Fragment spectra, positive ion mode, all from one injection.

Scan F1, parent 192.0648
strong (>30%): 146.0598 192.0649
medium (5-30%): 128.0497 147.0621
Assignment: Ion formula C10H10NO3+; adduct and structure open. Likely class: Indoles and derivatives. It comes off at 146 s.
Fragment ions: 192.0649 C10H10NO3+ (precursor); 146.0598 C9H8NO+ (loss of CH2O2); 128.0497 C9H6N+ (loss of CH2O2 + H2O)

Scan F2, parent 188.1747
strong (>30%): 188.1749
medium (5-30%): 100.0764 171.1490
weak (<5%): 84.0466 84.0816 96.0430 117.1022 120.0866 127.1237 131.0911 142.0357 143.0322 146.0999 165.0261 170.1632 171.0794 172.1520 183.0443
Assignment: Ion C9H22N3O+, likely [M+H]+ of C9H21N3O; structure open. It comes off at 17 s.
Structure candidates for C9H21N3O [M+H]+, most likely first: 0.26 N1-Acetylspermidine, CC(=O)NCCCNCCCCN; 0.03 N8-Acetylspermidine, CC(=O)NCCCCNCCCN; 0.71 other
Fragment ions: 188.1749 C9H22N3O+ (precursor); 171.1490 C9H19N2O+ (loss of NH3); 127.1237 C7H15N2+ (loss of C2H7NO); 117.1022 C5H13N2O+ (loss of C4H9N); 100.0764 C5H10NO+ (loss of C4H12N2); 84.0816 C5H10N+ (loss of C4H12N2O)

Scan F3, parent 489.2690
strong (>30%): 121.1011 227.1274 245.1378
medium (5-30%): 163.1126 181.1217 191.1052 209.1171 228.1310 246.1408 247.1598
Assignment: Ion formula C24H41O10+; adduct and structure open. It comes off at 159 s.
Fragment ions: 245.1378 C12H21O5+; 227.1274 C12H19O4+; 209.1171 C12H17O3+; 181.1217 C11H17O2+; 163.1126 C11H15O+; 121.1011 C9H13+

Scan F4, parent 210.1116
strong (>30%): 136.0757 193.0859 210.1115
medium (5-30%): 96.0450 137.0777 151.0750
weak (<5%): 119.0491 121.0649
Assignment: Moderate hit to Tyrosine ethyl ester, CCOC(=O)C(N)Cc1ccc(O)cc1; C11H15NO3 as [M+H]+. The formula is firmer than the structure. Belongs to Organic acids and derivatives / Carboxylic acids and derivatives. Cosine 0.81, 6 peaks. It comes off at 125 s.
Fragment ions: 210.1115 C11H16NO3+ (precursor); 193.0859 C11H13O3+ (loss of NH3); 151.0750 C9H11O2+ (loss of C2H5NO); 136.0757 C8H10NO+ (loss of C3H6O2); 121.0649 C8H9O+ (loss of C3H7NO2); 119.0491 C8H7O+ (loss of C3H9NO2)

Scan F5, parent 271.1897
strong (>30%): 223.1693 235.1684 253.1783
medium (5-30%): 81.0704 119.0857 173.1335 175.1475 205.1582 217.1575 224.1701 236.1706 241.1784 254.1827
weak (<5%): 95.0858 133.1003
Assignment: Ion C15H27O4+, likely [M+H]+ of C15H26O4; structure open. It comes off at 157 s.
Fragment ions: 253.1783 C15H25O3+ (loss of H2O); 241.1784 C14H25O3+ (loss of CH2O); 235.1684 C15H23O2+ (loss of 2 H2O); 223.1693 C14H23O2+ (loss of CH4O2); 217.1575 C15H21O+ (loss of 3 H2O); 205.1582 C14H21O+ (loss of CH6O3); 175.1475 C13H19+ (loss of C2H8O4); 133.1003 C10H13+ (loss of C5H14O4); 119.0857 C9H11+ (loss of C6H16O4); 95.0858 C7H11+ (loss of C8H16O4); 81.0704 C6H9+ (loss of C9H18O4)

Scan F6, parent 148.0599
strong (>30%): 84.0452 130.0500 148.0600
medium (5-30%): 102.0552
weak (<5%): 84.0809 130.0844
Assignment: Ion formula C5H10NO4+; adduct and structure open. Likely class: Carboxylic acids and derivatives. It comes off at 18 s.
Fragment ions: 148.0600 C5H10NO4+ (precursor); 130.0500 C5H8NO3+ (loss of H2O); 102.0552 C4H8NO2+ (loss of CH2O2); 84.0452 C4H6NO+ (loss of CH2O2 + H2O)

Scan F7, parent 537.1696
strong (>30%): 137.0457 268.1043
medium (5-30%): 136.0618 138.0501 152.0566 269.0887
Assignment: Ion formula C20H25N8O10+; adduct and structure open. Likely class: Purine nucleosides. It comes off at 62 s.
Structure candidates for C10H12N4O5 [2M+H]+, most likely first: 0.30 Inosine, O=c1nc[nH]c2c1ncn2C1OC(CO)C(O)C1O; 0.70 other
Fragment ions: 268.1043 C10H14N5O4+; 152.0566 C5H6N5O+; 137.0457 C5H5N4O+; 136.0618 C5H6N5+

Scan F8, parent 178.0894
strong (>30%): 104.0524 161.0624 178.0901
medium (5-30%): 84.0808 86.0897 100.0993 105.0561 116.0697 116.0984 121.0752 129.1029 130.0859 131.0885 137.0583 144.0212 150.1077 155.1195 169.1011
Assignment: Ion C7H16NO2S+, likely [M+H]+ of C7H15NO2S; structure open. Likely class: Carboxylic acids and derivatives. It comes off at 118 s.
Structure candidates for C7H15NO2S [M+H]+, most likely first: 0.14 Methionine ethyl ester, CCOC(=O)C(N)CCSC; 0.86 other
Fragment ions: 178.0901 C7H16NO2S+ (precursor); 161.0624 C7H13O2S+ (loss of NH3); 130.0859 C6H12NO2+ (loss of CH4S); 116.0697 C5H10NO2+ (loss of C2H6S); 104.0524 C4H10NS+ (loss of C3H6O2); 84.0808 C5H10N+ (loss of C2H6O2S)

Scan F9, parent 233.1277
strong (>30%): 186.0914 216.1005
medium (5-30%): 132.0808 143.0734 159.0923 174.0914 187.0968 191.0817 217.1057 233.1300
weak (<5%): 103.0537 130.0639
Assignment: C13H16N2O2, [M+H]+: Tryptophan ethyl ester or an isomer (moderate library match). CCOC(=O)C(N)Cc1c[nH]c2ccccc12. Compound class: Carboxylic acids and derivatives. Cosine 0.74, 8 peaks. It comes off at 174 s.
Fragment ions: 233.1300 C13H17N2O2+ (precursor); 216.1005 C13H14NO2+ (loss of NH3); 174.0914 C11H12NO+ (loss of C2H5NO); 159.0923 C10H11N2+ (loss of C3H6O2); 143.0734 C10H9N+•; 132.0808 C9H10N+ (loss of C4H7NO2)

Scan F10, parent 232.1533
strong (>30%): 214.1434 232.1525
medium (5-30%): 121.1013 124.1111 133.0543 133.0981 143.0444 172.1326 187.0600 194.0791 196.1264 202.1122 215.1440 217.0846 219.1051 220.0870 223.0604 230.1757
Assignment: Ion formula C11H22NO4+; adduct and structure open. It comes off at 156 s.
Fragment ions: 232.1525 C11H22NO4+ (precursor); 214.1434 C11H20NO3+ (loss of H2O); 172.1326 C9H18NO2+ (loss of C2H4O2); 124.1111 C8H14N+ (loss of C3H8O4); 121.1013 C9H13+ (loss of C2H9NO4)

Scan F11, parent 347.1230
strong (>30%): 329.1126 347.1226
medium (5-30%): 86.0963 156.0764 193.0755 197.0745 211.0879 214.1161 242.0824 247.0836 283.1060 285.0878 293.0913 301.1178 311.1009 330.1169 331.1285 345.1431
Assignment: Ion formula C17H19N2O6+; adduct and structure open. It comes off at 139 s.
Structure candidates for C17H18N2O6 [M+H]+, most likely first: 0.10 Nifedipine, COC(=O)C1=C(C)NC(C)=C(C(=O)OC)C1c1ccccc1[N+](=O)[O-]; 0.03 CCC(C)c1ccc(O)c(-c2c(C(=O)O)c(N)[nH]c(=O)c2C(=O)O)c1; 0.87 other
Fragment ions: 347.1226 C17H19N2O6+ (precursor); 329.1126 C17H17N2O5+ (loss of H2O); 311.1009 C17H15N2O4+ (loss of 2 H2O); 301.1178 C16H17N2O4+ (loss of CH2O2); 293.0913 C17H13N2O3+ (loss of 3 H2O); 285.0878 C15H13N2O4+ (loss of C2H6O2); 283.1060 C16H15N2O3+ (loss of CH2O2 + H2O); 247.0836 C13H13NO4+•; 242.0824 C14H12NO3+ (loss of C3H7NO3); 193.0755 C13H9N2+ (loss of C4H10O6); 86.0963 C5H12N+

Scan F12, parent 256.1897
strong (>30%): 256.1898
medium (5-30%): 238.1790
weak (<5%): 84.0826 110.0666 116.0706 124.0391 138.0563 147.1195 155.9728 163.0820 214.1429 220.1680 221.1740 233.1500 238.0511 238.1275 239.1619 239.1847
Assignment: Ion formula C14H26NO3+; adduct and structure open. It comes off at 135 s.
Fragment ions: 256.1898 C14H26NO3+ (precursor); 238.1790 C14H24NO2+ (loss of H2O); 220.1680 C14H22NO+ (loss of 2 H2O); 214.1429 C11H20NO3+ (loss of C3H6); 124.0391 C6H6NO2+ (loss of C8H20O); 116.0706 C5H10NO2+ (loss of C9H16O)

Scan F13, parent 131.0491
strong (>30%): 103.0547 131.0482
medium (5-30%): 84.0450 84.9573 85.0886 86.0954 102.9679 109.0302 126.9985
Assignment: Ion formula C9H7O+; adduct and structure open. It comes off at 70 s.
Structure candidates for C9H8O2 [M+H-H2O]+, most likely first: 0.30 Cinnamic acid, O=C(O)C=Cc1ccccc1; 0.70 other
Fragment ions: 131.0482 C9H7O+ (precursor); 103.0547 C8H7+ (loss of CO)

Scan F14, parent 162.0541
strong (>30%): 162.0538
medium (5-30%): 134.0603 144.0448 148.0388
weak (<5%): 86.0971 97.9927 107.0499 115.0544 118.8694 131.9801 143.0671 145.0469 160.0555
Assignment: Ion formula C9H8NO2+; adduct and structure open. Possibly formed in the source. It comes off at 133 s.
Fragment ions: 162.0538 C9H8NO2+ (precursor); 148.0388 C8H6NO2+ (loss of CH2); 144.0448 C9H6NO+ (loss of H2O); 134.0603 C8H8NO+ (loss of CO); 107.0499 C7H7O+ (loss of C2HNO)

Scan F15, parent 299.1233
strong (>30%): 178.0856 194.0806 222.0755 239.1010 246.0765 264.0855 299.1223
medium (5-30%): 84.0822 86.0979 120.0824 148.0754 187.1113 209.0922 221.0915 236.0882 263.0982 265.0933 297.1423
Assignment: Ion formula C13H19N2O6+; adduct and structure open. It comes off at 117 s.
Fragment ions: 299.1223 C13H19N2O6+ (precursor); 265.0933 C13H15NO5+•; 264.0855 C13H14NO5+ (loss of H2O + NH3); 246.0765 C13H12NO4+ (loss of 2 H2O + NH3); 239.1010 C11H15N2O4+ (loss of C2H4O2); 222.0755 C11H12NO4+ (loss of C2H7NO2); 221.0915 C11H13N2O3+ (loss of C2H6O3); 209.0922 C10H13N2O3+ (loss of C3H6O3); 194.0806 C10H12NO3+ (loss of C3H7NO3); 178.0856 C10H12NO2+ (loss of C3H7NO4); 148.0754 C9H10NO+ (loss of C4H9NO5)

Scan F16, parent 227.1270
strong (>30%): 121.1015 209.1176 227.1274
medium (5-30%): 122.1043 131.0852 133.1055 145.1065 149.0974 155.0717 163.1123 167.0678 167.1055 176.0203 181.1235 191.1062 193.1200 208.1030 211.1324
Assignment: Ion formula C12H19O4+; adduct and structure open. It comes off at 166 s.
Structure candidates for C12H18O4 [M+H]+, most likely first: 0.09 3,7-Dimethyl-2E,6E-decadien-1,10-dioic acid, CC(=CC(=O)O)CCC=C(C)CCC(=O)O; 0.04 3,7-dimethyldeca-2,7-dienedioic acid, CC(=CCC(=O)O)CCCC(C)=CC(=O)O; 0.87 other
Fragment ions: 227.1274 C12H19O4+ (precursor); 209.1176 C12H17O3+ (loss of H2O); 191.1062 C12H15O2+ (loss of 2 H2O); 167.1055 C10H15O2+ (loss of C2H4O2); 163.1123 C11H15O+ (loss of CH2O2 + H2O); 131.0852 C10H11+ (loss of C2H8O4); 121.1015 C9H13+ (loss of C3H6O4)

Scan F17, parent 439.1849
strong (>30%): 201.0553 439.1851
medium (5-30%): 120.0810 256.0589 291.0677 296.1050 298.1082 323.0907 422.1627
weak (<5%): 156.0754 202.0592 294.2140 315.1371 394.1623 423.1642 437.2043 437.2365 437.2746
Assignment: Ion formula C24H27N2O6+; adduct and structure open. It comes off at 174 s.
Fragment ions: 439.1851 C24H27N2O6+ (precursor); 394.1623 C23H24NO5+ (loss of CH3NO); 323.0907 C19H15O5+ (loss of C5H12N2O); 315.1371 C22H19O2+ (loss of C2H8N2O4); 298.1082 C17H16NO4+ (loss of C7H11NO2); 296.1050 C21H14NO+ (loss of C3H13NO5); 256.0589 C14H10NO4+ (loss of C10H17NO2); 201.0553 C12H9O3+; 120.0810 C8H10N+

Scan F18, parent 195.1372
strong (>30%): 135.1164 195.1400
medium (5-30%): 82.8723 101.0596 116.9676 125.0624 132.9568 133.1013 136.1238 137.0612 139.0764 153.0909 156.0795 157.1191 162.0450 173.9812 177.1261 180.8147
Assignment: Ion formula C12H19O2+; adduct and structure open. It comes off at 162 s.
Structure candidates for C12H18O2 [M+H]+, most likely first: 0.33 C=C(C)C1CC=C(C)C(OC(C)=O)C1; 0.07 Pinocarvyl acetate, trans-, C=C1C(OC(C)=O)CC2CC1C2(C)C; 0.03 C=C1CCC2C(OC(C)=O)C1C2(C)C; 0.57 other
Fragment ions: 195.1400 C12H19O2+ (precursor); 177.1261 C12H17O+ (loss of H2O); 153.0909 C9H13O2+ (loss of C3H6); 135.1164 C10H15+ (loss of C2H4O2); 133.1013 C10H13+ (loss of C2H6O2); 101.0596 C5H9O2+ (loss of C7H10)

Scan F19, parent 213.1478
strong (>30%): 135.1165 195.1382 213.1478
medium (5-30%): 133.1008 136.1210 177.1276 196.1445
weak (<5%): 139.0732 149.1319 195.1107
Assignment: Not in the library, but it fragments like gamma-Decalactone (CCCCCCC1CCC(=O)O1) offset by +42.0106 = +C2H2O. Ion C12H21O3+, neutral C12H20O3. The link is tentative. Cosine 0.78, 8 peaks. It comes off at 161 s.
Fragment ions: 213.1478 C12H21O3+ (precursor); 195.1382 C12H19O2+ (loss of H2O); 177.1276 C12H17O+ (loss of 2 H2O); 135.1165 C10H15+ (loss of C2H6O3)

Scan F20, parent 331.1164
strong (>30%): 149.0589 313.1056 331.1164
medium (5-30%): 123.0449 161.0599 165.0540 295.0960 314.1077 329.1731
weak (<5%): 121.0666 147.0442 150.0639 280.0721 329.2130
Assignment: Ion C18H19O6+, likely [M+H]+ of C18H18O6; structure open. Likely class: Furanoid lignans. It comes off at 175 s.
Structure candidates for C18H18O6 [M+H]+, most likely first: 0.13 3,4-bis[(3,4-dihydroxyphenyl)methyl]oxolan-2-one, O=C1OCC(Cc2ccc(O)c(O)c2)C1Cc1ccc(O)c(O)c1; 0.06 O=C1OCC(Cc2cc(O)cc(O)c2)C1Cc1cc(O)cc(O)c1 (in silico); 0.81 other
Fragment ions: 331.1164 C18H19O6+ (precursor); 313.1056 C18H17O5+ (loss of H2O); 295.0960 C18H15O4+ (loss of 2 H2O); 165.0540 C9H9O3+ (loss of C9H10O3); 161.0599 C10H9O2+ (loss of C8H10O4); 149.0589 C9H9O2+ (loss of C9H10O4); 147.0442 C9H7O2+ (loss of C9H12O4); 123.0449 C7H7O2+

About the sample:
Sample origin: Mus musculus
Acquired on: maXis
Antibiotics: none
Material: feces
Method: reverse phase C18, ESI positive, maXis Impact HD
Treatment: normal chow diet
Strain: C57Bl/6
Time: 6 months
Extract: ethanol-water (9:1)
Genotype: wild type
Data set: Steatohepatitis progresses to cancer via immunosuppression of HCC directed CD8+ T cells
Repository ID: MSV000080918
